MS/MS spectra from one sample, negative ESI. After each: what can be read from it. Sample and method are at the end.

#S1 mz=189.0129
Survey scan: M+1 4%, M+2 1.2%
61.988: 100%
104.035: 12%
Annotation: Not annotated. RT = 410 s Collision energy 77.

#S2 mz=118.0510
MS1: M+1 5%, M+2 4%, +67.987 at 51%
72.009: 100% = C2H2NO2- loss of C2H6O
74.025: 68% = C2H4NO2- loss of C2H4O
118.051: 70% = precursor
Annotation: The ion is C4H8NO3-. (p = 1.00). RT = 411 s Collision energy 77.

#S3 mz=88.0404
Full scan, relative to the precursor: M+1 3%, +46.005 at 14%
41.003: 2% = C2HO- loss of CH5NO
43.019: 7% = C2H3O- loss of CH3NO
44.998: 1% = CHO2- loss of C2H5N
55.927: 1%
58.970: 1%
59.014: 2% = C2H3O2- loss of CH3N
63.942: 1%
71.014: 2% = C3H3O2- loss of NH3
82.872: 1%
88.040: 100% = precursor
Annotation: The ion is C3H6NO2-. Possibly formed in the source. (p = 1.00). RT = 411 s Collision energy 77.

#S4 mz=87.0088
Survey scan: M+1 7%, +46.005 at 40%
40.067: 5%
41.003: 6% = C2HO- loss of CH2O2
59.014: 9% = C2H3O2- loss of CO
87.009: 100% = precursor
Annotation: The ion is C3H3O3-. (p = 1.00). RT = 412 s Collision energy 77.

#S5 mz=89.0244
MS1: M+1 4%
41.003: 4% = C2HO- loss of CH4O2
43.019: 17% = C2H3O- loss of CH2O2
44.998: 1%
59.014: 1% = C2H3O2- loss of CH2O
71.014: 1% = C3H3O2- loss of H2O
87.009: 1%
89.024: 100% = precursor
Annotation: The ion is C3H5O3-. Possibly formed in the source. (p = 1.00). RT = 413 s Collision energy 77.

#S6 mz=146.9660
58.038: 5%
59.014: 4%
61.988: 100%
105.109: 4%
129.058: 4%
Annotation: Not annotated. RT = 413 s Collision energy 77.

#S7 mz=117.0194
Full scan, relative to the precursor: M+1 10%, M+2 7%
73.030: 100% = C3H5O2- loss of CO2
99.009: 9% = C4H3O3- loss of H2O
117.019: 43% = precursor
Annotation: The ion is C4H5O4-. (p = 1.00). RT = 414 s Collision energy 77.

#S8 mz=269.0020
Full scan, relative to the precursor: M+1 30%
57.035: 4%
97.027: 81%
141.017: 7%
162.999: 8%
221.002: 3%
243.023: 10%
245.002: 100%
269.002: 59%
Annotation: Unassigned. RT = 415 s Collision energy 77.

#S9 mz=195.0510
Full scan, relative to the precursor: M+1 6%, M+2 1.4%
57.035: 5% = C3H5O-
59.014: 17% = C2H3O2-
71.014: 11% = C3H3O2-
72.993: 9% = C2HO3-
75.009: 100% = C2H3O3-
76.970: 5%
85.030: 5% = C4H5O2-
87.009: 10% = C3H3O3-
89.025: 10% = C3H5O3-
99.009: 9% = C4H3O3- loss of C2H8O4
99.926: 3%
111.009: 5% = C5H3O3- loss of CH8O4
129.019: 38% = C5H5O4- loss of CH6O3
130.993: 3%
159.030: 19% = C6H7O5- loss of 2 H2O
176.895: 12%
195.051: 87% = precursor
Annotation: Tentative: Gluconic acid (C6H12O7, [M-H]-), O=C(O)C(O)C(O)C(O)C(O)CO, or a close isomer. RT = 415 s Collision energy 77.

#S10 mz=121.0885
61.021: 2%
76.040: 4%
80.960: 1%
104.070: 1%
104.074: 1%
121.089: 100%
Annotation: Unknown. RT = 416 s Collision energy 77.

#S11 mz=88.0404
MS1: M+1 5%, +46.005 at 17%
41.003: 2% = C2HO- loss of CH5NO
43.019: 6% = C2H3O- loss of CH3NO
59.014: 2% = C2H3O2- loss of CH3N
71.014: 1% = C3H3O2- loss of NH3
83.892: 1%
88.040: 100% = precursor
Annotation: The ion is C3H6NO2-. Possibly formed in the source. (p = 1.00). RT = 416 s Collision energy 77.

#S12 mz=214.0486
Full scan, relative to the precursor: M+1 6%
78.959: 100% = O3P-
140.012: 36% = C2H7NO4P- loss of C3H6O2
152.996: 21% = C3H6O5P- loss of C2H7NO
214.049: 41% = precursor
Annotation: The ion is C5H13NO6P-. Likely class: Glycerophospholipids. (p = 1.00). RT = 416 s Collision energy 77.

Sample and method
Organism or sample type: Mus musculus
Acquired on: Thermo orbitrap exploris 240
Genotype: control (empty vector)
Time: 24 h
Treatment: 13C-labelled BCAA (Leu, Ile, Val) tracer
Material: differentiated brown adipocytes
Sample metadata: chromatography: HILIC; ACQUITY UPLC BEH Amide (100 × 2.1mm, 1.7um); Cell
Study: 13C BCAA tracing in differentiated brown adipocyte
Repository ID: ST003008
